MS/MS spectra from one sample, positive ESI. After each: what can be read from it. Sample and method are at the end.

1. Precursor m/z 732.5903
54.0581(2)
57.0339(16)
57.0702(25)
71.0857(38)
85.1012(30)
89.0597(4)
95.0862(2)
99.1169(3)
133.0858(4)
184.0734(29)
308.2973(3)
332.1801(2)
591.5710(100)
Composition C41H83NO7P+; not identified further. Class: Glycerophospholipids. Estimated probability 0.98.
Peak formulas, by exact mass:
  57.0339: C3H5O+
  57.0702: C4H9+
  71.0857: C5H11+
  85.1012: C6H13+
  184.0734: C5H15NO4P+
  591.5710: C39H75O3+

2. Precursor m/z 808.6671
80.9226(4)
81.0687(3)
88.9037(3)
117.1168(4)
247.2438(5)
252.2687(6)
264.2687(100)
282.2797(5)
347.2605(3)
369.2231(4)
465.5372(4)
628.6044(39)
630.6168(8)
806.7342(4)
HexCer 18:1;O2/24:2, C48H89NO8, [M+H]+; hexosylceramide by its class-specific fragments.
Peak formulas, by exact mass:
  252.2687: C17H34N+
  264.2687: C18H34N+
  282.2797: C18H36NO+
  369.2231: C27H29O+
  628.6044: C42H78NO2+
  630.6168: C42H80NO2+

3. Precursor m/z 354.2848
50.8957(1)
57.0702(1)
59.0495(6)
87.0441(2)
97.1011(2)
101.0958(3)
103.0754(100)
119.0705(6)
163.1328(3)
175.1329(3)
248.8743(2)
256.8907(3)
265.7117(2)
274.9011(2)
Ion C17H40NO6+, likely [M+NH4]+ of C17H36O6; structure open. Class: Organooxygen compounds. Estimated probability 0.93.
Peak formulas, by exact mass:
  59.0495: C3H7O+
  103.0754: C5H11O2+
  119.0705: C5H11O3+
Chance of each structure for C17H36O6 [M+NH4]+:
  CCCCOCCOCCOCOCCOCCOCCCC, p=0.42
  not listed, p=0.58

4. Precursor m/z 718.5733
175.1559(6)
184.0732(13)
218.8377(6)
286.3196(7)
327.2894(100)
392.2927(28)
Ion C40H81NO7P+, likely [M+H]+ of C40H80NO7P; structure open. Class: Glycerophospholipids. Estimated probability 0.98.
Peak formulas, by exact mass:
  184.0732: C5H15NO4P+
  327.2894: C20H39O3+
  392.2927: C20H43NO4P+

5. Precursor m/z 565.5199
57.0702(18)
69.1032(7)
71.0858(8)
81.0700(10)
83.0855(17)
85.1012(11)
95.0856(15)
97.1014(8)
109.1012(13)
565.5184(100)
Composition C36H69O4+; not identified further. Class: Glycerolipids. Estimated probability 0.93.
Peak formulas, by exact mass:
  57.0702: C4H9+
  71.0858: C5H11+
  81.0700: C6H9+
  83.0855: C6H11+
  85.1012: C6H13+
  95.0856: C7H11+
  97.1014: C7H13+
  109.1012: C8H13+
  565.5184: C36H69O4+ (precursor)

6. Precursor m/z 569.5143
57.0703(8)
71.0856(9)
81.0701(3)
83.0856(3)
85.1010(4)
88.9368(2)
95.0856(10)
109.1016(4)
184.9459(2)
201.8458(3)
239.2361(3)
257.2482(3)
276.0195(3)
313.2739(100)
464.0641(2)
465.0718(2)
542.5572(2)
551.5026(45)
Ion C35H69O5+, likely [M+H]+ of C35H68O5; structure open. Class: Glycerolipids. Estimated probability 0.99.
Peak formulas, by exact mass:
  57.0703: C4H9+
  71.0856: C5H11+
  95.0856: C7H11+
  109.1016: C8H13+
  313.2739: C19H37O3+
  551.5026: C35H67O4+

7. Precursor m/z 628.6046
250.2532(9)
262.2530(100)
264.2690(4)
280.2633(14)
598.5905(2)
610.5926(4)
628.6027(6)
Composition C42H78NO2+; not identified further. Estimated probability 1.00.
Peak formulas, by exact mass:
  250.2532: C17H32N+
  262.2530: C18H32N+
  280.2633: C18H34NO+
  610.5926: C42H76NO+
  628.6027: C42H78NO2+ (precursor)

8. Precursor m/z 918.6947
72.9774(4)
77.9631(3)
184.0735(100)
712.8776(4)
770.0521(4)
Lipid: PC 46:6 (C54H96NO8P, [M+H]+).
Peak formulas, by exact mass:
  184.0735: C5H15NO4P+

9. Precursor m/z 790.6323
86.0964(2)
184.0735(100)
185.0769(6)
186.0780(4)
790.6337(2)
Composition C44H89NO8P+; not identified further. Class: Glycerophospholipids. Estimated probability 1.00.
Peak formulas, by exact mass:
  184.0735: C5H15NO4P+
  790.6337: C44H89NO8P+ (precursor)

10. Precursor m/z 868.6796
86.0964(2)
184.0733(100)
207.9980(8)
Ion C50H95NO8P+, likely [M+H]+ of C50H94NO8P; structure open. Class: Glycerophospholipids. Estimated probability 0.93.
Peak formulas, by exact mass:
  184.0733: C5H15NO4P+

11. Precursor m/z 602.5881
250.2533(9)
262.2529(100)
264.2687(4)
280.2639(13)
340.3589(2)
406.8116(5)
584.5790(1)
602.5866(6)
Composition C40H76NO2+; not identified further. Class: Fatty Acyls. Estimated probability 1.00.
Peak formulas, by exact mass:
  250.2533: C17H32N+
  262.2529: C18H32N+
  280.2639: C18H34NO+
  602.5866: C40H76NO2+ (precursor)

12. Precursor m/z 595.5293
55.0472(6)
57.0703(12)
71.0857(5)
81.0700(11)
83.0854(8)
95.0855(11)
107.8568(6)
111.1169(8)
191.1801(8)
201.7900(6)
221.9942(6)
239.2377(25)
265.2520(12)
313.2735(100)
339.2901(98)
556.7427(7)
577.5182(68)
Best ion formula, uncertain: C37H71O5+.
Peak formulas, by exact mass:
  57.0703: C4H9+
  71.0857: C5H11+
  81.0700: C6H9+
  83.0854: C6H11+
  95.0855: C7H11+
  111.1169: C8H15+
  191.1801: C14H23+
  239.2377: C16H31O+
  265.2520: C18H33O+
  313.2735: C19H37O3+
  339.2901: C21H39O3+
  577.5182: C37H69O4+

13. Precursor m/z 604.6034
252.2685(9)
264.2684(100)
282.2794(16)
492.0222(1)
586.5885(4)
Composition C40H78NO2+; not identified further. Class: Sphingolipids. Estimated probability 1.00.
Peak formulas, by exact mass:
  252.2685: C17H34N+
  264.2684: C18H34N+
  282.2794: C18H36NO+

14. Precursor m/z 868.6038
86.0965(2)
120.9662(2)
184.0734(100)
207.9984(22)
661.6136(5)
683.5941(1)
Composition C46H88NNaO10P+; not identified further. Class: Glycerophospholipids. Another ion of the same compound would help confirm this. Estimated probability 0.96.
Peak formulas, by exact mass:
  207.9984: C3H8NNaO6P+

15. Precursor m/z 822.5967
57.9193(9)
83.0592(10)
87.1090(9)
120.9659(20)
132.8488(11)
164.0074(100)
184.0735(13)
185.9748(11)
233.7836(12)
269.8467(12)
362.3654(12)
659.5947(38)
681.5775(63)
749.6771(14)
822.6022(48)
Composition C45H86NNaO8P+; not identified further. Class: Glycerophospholipids. Another ion of the same compound would help confirm this. Estimated probability 0.98.
Peak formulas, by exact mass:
  164.0074: C2H8NNaO4P+
  681.5775: C43H78NaO4+
  822.6022: C45H86NNaO8P+ (precursor)

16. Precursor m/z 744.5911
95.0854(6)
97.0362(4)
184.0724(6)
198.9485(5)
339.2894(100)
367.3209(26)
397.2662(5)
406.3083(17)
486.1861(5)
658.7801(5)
Ion C42H83NO7P+, likely [M+H]+ of C42H82NO7P; structure open. Class: Glycerophospholipids. Estimated probability 0.93.
Peak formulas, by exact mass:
  95.0854: C7H11+
  339.2894: C21H39O3+
  367.3209: C23H43O3+
  406.3083: C21H45NO4P+

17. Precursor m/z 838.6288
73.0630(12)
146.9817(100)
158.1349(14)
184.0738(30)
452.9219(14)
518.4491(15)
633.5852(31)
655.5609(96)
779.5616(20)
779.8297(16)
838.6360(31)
Lipid PC 38:1 (C46H90NO8P, [M+Na]+); chains and positions are not fixed. Another ion of the same compound would help confirm this. Estimated probability 0.92.
Peak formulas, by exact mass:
  146.9817: C2H5NaO4P+
  633.5852: C44H75NO+•
  838.6360: C46H90NNaO8P+ (precursor)

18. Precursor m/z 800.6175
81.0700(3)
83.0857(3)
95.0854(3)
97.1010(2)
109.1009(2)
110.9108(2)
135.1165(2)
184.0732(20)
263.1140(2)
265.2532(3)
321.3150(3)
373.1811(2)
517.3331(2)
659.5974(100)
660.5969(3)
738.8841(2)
Composition C45H87NO8P+; not identified further. Class: Glycerophospholipids. Estimated probability 1.00.
Peak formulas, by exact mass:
  184.0732: C5H15NO4P+
  659.5974: C43H79O4+

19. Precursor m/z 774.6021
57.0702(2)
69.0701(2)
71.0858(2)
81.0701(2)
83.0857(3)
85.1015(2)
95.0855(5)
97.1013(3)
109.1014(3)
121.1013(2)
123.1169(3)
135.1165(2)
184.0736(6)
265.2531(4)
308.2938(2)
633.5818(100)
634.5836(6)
Composition C43H85NO8P+; not identified further. Class: Glycerophospholipids. Estimated probability 1.00.
Peak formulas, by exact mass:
  95.0855: C7H11+
  184.0736: C5H15NO4P+
  633.5818: C41H77O4+

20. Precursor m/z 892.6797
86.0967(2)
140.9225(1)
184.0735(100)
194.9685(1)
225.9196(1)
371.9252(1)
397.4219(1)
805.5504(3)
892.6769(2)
Fragments are those of a phosphatidylcholine. Mass fits PC 44:5, C52H94NO8P, as [M+H]+. Sum composition; the individual chains are not resolved.
Peak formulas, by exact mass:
  184.0735: C5H15NO4P+
  892.6769: C52H95NO8P+ (precursor)

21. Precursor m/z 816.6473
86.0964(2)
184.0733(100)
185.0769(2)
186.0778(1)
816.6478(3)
Ion C46H91NO8P+, likely [M+H]+ of C46H90NO8P; structure open. Class: Glycerophospholipids. Estimated probability 1.00.
Peak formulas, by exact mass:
  184.0733: C5H15NO4P+
  816.6478: C46H91NO8P+ (precursor)

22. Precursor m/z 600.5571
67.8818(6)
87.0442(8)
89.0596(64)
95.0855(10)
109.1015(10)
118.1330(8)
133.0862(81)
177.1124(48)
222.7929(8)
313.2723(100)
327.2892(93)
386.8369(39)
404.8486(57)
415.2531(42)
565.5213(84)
Lipid: DG 16:0_17:0 (C36H70O5, [M+NH4]+). Branching and the place of the chain on the backbone are not determined.
Peak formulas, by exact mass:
  87.0442: C4H7O2+
  95.0855: C7H11+
  109.1015: C8H13+
  327.2892: C20H39O3+
  565.5213: C36H69O4+

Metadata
Source: Homo sapiens
MS platform: Thermo Q Exactive Orbitrap
Material: prostate cancer cells
Strain: 22Rv1
Genotype: THEM6 knockout 1 (CRISPR)
Extract: butanol-methanol 1:1
Run details: chromatography: Reversed phase; Acquity CSH C18 (100 x 2.1mm, 1.7um); condition: 22rv1_T6_KO1
Title: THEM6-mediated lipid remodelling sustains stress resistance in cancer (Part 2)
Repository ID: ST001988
